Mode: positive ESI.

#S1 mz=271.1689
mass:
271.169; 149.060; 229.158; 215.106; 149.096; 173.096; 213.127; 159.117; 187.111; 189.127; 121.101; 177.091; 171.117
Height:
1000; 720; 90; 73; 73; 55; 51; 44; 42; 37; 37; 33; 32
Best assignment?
Ion formula C18H23O2+; adduct and structure open. Estimated probability 0.98. Eluted at 19.6 min.
Peak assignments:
271.169 C18H23O2+ precursor
229.158 C16H21O+ loss of C2H2O
215.106 C14H15O2+ loss of C4H8
213.127 C15H17O+ loss of C3H6O
189.127 C13H17O+ loss of C5H6O
187.111 C13H15O+ loss of C5H8O
177.091 C11H13O2+ loss of C7H10
173.096 C12H13O+ loss of C6H10O
171.117 C13H15+
159.117 C12H15+
149.096 C10H13O+
149.060 C9H9O2+
121.101 C9H13+

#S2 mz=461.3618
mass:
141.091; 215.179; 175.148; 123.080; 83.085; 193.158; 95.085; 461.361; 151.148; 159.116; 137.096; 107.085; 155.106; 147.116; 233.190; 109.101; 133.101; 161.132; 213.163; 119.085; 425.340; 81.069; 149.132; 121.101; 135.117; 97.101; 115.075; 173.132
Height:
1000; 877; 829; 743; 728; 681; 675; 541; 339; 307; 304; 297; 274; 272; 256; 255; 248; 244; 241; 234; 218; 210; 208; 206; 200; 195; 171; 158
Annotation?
Ion formula C29H49O4+; adduct and structure open. Estimated probability 0.99. Eluted at 19.5 min.
Peak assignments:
461.361 C29H49O4+ precursor
425.340 C29H45O2+ loss of 2 H2O
233.190 C16H25O+
215.179 C16H23+
213.163 C16H21+
193.158 C13H21O+
175.148 C13H19+
173.132 C13H17+
161.132 C12H17+
159.116 C12H15+
155.106 C9H15O2+
151.148 C11H19+
149.132 C11H17+
147.116 C11H15+
141.091 C8H13O2+
137.096 C9H13O+
135.117 C10H15+
133.101 C10H13+
123.080 C8H11O+
121.101 C9H13+
119.085 C9H11+
115.075 C6H11O2+
109.101 C8H13+
107.085 C8H11+
97.101 C7H13+
95.085 C7H11+
83.085 C6H11+
81.069 C6H9+

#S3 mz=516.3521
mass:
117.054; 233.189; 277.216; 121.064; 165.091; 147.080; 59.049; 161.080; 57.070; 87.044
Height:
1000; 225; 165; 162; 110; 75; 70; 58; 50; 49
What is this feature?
Ion C27H50NO8+, likely [M+NH4]+ of C27H46O8; structure open. Class: Benzene and substituted derivatives. Estimated probability 0.98. Eluted at 19.7 min.
Peak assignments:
277.216 C18H29O2+
233.189 C16H25O+
165.091 C10H13O2+
161.080 C7H13O4+
147.080 C10H11O+
121.064 C8H9O+
117.054 C5H9O3+
87.044 C4H7O2+
59.049 C3H7O+
57.070 C4H9+
Possible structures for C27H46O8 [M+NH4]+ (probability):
COC(=O)COCCOCCOCCOCCOCCOc1ccc(C(C)(C)CC(C)(C)C)cc1 (in silico): 0.23
something else: 0.77

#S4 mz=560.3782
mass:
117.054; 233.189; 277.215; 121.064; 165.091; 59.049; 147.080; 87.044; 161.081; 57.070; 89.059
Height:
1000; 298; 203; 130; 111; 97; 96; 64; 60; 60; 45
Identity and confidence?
Ion C29H54NO9+, likely [M+NH4]+ of C29H50O9; structure open. Class: Benzene and substituted derivatives. Estimated probability 0.98. Eluted at 19.7 min.
Peak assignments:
277.215 C18H29O2+
233.189 C16H25O+
165.091 C10H13O2+
161.081 C7H13O4+
147.080 C10H11O+
121.064 C8H9O+
117.054 C5H9O3+
89.059 C4H9O2+
87.044 C4H7O2+
59.049 C3H7O+
57.070 C4H9+
Possible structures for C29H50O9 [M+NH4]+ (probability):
COC(=O)COCCOCCOCCOCCOCCOCCOc1ccc(C(C)(C)CC(C)(C)C)cc1 (in silico): 0.22
CCCCCCCCc1ccc(OCCOCCOCCOCCOCCOCCOCC(=O)OC)cc1: 0.04
something else: 0.74

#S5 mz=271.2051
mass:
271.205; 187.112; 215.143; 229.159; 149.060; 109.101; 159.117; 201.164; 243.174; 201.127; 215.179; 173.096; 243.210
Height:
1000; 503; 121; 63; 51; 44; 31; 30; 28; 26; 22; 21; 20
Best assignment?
Ion formula C19H27O+; adduct and structure open. Estimated probability 1.00. Eluted at 20.0 min.
Peak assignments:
271.205 C19H27O+ precursor
243.210 C18H27+ loss of CO
243.174 C17H23O+ loss of C2H4
229.159 C16H21O+ loss of C3H6
215.179 C16H23+ loss of C3H4O
215.143 C15H19O+ loss of C4H8
201.164 C15H21+ loss of C4H6O
201.127 C14H17O+ loss of C5H10
187.112 C13H15O+ loss of C6H12
173.096 C12H13O+ loss of C7H14
159.117 C12H15+
109.101 C8H13+

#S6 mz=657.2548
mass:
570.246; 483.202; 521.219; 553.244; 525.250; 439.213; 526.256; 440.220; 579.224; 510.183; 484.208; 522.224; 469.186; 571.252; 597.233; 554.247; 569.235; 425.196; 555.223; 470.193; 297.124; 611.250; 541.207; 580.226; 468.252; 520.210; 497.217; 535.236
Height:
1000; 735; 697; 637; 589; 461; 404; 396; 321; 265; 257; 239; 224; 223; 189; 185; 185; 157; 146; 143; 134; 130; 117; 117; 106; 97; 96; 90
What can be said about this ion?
Ion C35H37N4O9+, likely [M+H]+ of C35H36N4O9; structure open. Class: Tetrapyrroles and derivatives. Estimated probability 0.96. Eluted at 19.6 min.
Peak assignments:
611.250 C34H35N4O7+ loss of CH2O2
597.233 C33H33N4O7+ loss of C2H4O2
579.224 C33H31N4O6+ loss of C2H6O3
555.223 C31H31N4O6+
541.207 C30H29N4O6+
526.256 C31H34N4O4+•
520.210 C33H30NO5+
483.202 C28H27N4O4+
468.252 C31H34NO3+
439.213 C27H27N4O2+
297.124 C17H17N2O3+

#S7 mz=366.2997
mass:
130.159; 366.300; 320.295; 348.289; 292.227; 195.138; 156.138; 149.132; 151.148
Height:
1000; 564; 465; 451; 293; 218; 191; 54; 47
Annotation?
Ion C22H40NO3+, likely [M+H]+ of C22H39NO3; structure open. Estimated probability 0.91. Eluted at 19.7 min.
Peak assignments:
366.300 C22H40NO3+ precursor
348.289 C22H38NO2+ loss of H2O
320.295 C21H38NO+ loss of CH2O2
292.227 C18H30NO2+ loss of C4H10O
195.138 C12H19O2+
156.138 C9H18NO+
151.148 C11H19+
149.132 C11H17+
130.159 C8H20N+

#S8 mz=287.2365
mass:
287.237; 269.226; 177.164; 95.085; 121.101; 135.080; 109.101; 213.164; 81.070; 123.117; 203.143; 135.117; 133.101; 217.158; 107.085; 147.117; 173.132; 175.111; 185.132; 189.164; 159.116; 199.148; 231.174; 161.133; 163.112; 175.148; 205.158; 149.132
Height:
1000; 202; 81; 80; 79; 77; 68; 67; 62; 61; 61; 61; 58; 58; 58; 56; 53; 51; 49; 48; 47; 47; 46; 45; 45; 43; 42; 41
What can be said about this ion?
Ion formula C20H31O+; adduct and structure open. Estimated probability 1.00. Eluted at 19.4 min.
Peak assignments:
287.237 C20H31O+ precursor
269.226 C20H29+ loss of H2O
231.174 C16H23O+ loss of C4H8
217.158 C15H21O+ loss of C5H10
213.164 C16H21+ loss of C4H10O
205.158 C14H21O+ loss of C6H10
203.143 C14H19O+ loss of C6H12
199.148 C15H19+ loss of C5H12O
189.164 C14H21+ loss of C6H10O
185.132 C14H17+
177.164 C13H21+
175.148 C13H19+
175.111 C12H15O+
173.132 C13H17+
163.112 C11H15O+
161.133 C12H17+
159.116 C12H15+
149.132 C11H17+
147.117 C11H15+
135.117 C10H15+
135.080 C9H11O+
133.101 C10H13+
123.117 C9H15+
121.101 C9H13+
109.101 C8H13+
107.085 C8H11+
95.085 C7H11+
81.070 C6H9+

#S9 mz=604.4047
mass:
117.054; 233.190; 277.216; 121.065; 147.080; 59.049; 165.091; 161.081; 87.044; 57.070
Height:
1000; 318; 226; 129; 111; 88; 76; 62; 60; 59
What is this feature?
Ion C31H58NO10+, likely [M+NH4]+ of C31H54O10; structure open. Class: Benzene and substituted derivatives. Estimated probability 1.00. Eluted at 19.6 min.
Peak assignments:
277.216 C18H29O2+
233.190 C16H25O+
165.091 C10H13O2+
161.081 C7H13O4+
147.080 C10H11O+
121.065 C8H9O+
117.054 C5H9O3+
87.044 C4H7O2+
59.049 C3H7O+
57.070 C4H9+
Possible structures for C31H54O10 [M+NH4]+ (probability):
COC(=O)COCCOCCOCCOCCOCCOCCOCCOc1ccc(C(C)(C)CC(C)(C)C)cc1 (in silico): 0.17
CCCCCCCCc1ccc(OCCOCCOCCOCCOCCOCCOCCOCC(=O)OC)cc1: 0.10
something else: 0.73

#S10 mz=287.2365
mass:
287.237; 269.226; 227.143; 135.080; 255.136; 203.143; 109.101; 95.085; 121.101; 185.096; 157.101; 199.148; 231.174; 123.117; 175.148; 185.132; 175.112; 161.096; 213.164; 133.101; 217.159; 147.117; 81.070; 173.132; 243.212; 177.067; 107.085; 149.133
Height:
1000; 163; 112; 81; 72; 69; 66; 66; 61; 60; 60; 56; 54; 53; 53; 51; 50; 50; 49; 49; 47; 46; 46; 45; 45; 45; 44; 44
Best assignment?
Ion formula C20H31O+; adduct and structure open. Estimated probability 1.00. Eluted at 19.6 min.
Peak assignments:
287.237 C20H31O+ precursor
269.226 C20H29+ loss of H2O
231.174 C16H23O+ loss of C4H8
217.159 C15H21O+ loss of C5H10
213.164 C16H21+ loss of C4H10O
203.143 C14H19O+ loss of C6H12
199.148 C15H19+ loss of C5H12O
185.132 C14H17+
175.148 C13H19+
175.112 C12H15O+
173.132 C13H17+
161.096 C11H13O+
157.101 C12H13+
149.133 C11H17+
147.117 C11H15+
135.080 C9H11O+
133.101 C10H13+
123.117 C9H15+
121.101 C9H13+
109.101 C8H13+
107.085 C8H11+
95.085 C7H11+
81.070 C6H9+

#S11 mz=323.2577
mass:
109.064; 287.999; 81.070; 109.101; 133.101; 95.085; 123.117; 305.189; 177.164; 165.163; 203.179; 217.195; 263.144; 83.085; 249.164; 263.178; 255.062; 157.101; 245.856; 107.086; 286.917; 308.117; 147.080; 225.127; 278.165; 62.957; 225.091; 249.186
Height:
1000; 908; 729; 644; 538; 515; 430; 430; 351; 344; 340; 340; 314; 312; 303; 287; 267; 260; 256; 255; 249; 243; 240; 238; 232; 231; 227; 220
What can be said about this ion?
Ion formula C20H35O3+; adduct and structure open. Estimated probability 0.99. Eluted at 19.8 min.
Peak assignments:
217.195 C16H25+
203.179 C15H23+
177.164 C13H21+
165.163 C12H21+
157.101 C12H13+
147.080 C10H11O+
133.101 C10H13+
123.117 C9H15+
109.101 C8H13+
109.064 C7H9O+
107.086 C8H11+
95.085 C7H11+
83.085 C6H11+
81.070 C6H9+
Possible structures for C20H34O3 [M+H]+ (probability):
austroinulin, C=CC(C)=CCC1C(C)(O)C(O)C(O)C2C(C)(C)CCCC21C: 0.07
CC1=CC(O)CC(C)(O)C=CC(C(C)C)CCC2(C)OC2CC1: 0.05
8,12-epoxy-2,6-cembradiene-4,11-diol, CC(C)C1C=CC(C)(O)CC=CC2(C)CCC(O)C(C)(CC1)O2: 0.04
something else: 0.84

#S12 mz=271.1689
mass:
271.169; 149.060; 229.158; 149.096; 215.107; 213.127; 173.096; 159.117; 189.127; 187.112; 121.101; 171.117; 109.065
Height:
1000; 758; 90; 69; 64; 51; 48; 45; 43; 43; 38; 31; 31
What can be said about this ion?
Ion formula C18H23O2+; adduct and structure open. Estimated probability 0.98. Eluted at 19.6 min.
Peak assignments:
271.169 C18H23O2+ precursor
229.158 C16H21O+ loss of C2H2O
215.107 C14H15O2+ loss of C4H8
213.127 C15H17O+ loss of C3H6O
189.127 C13H17O+ loss of C5H6O
187.112 C13H15O+ loss of C5H8O
173.096 C12H13O+ loss of C6H10O
171.117 C13H15+
159.117 C12H15+
149.096 C10H13O+
149.060 C9H9O2+
121.101 C9H13+
109.065 C7H9O+

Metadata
Source given for the study: environmental samples
MS platform: Q Exactive
Preparation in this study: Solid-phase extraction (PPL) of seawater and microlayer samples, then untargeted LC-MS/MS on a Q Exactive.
Extract: solid-phase extraction (PPL)
Material: dissolved organic matter
Setting: seaspray mesocosm
Title: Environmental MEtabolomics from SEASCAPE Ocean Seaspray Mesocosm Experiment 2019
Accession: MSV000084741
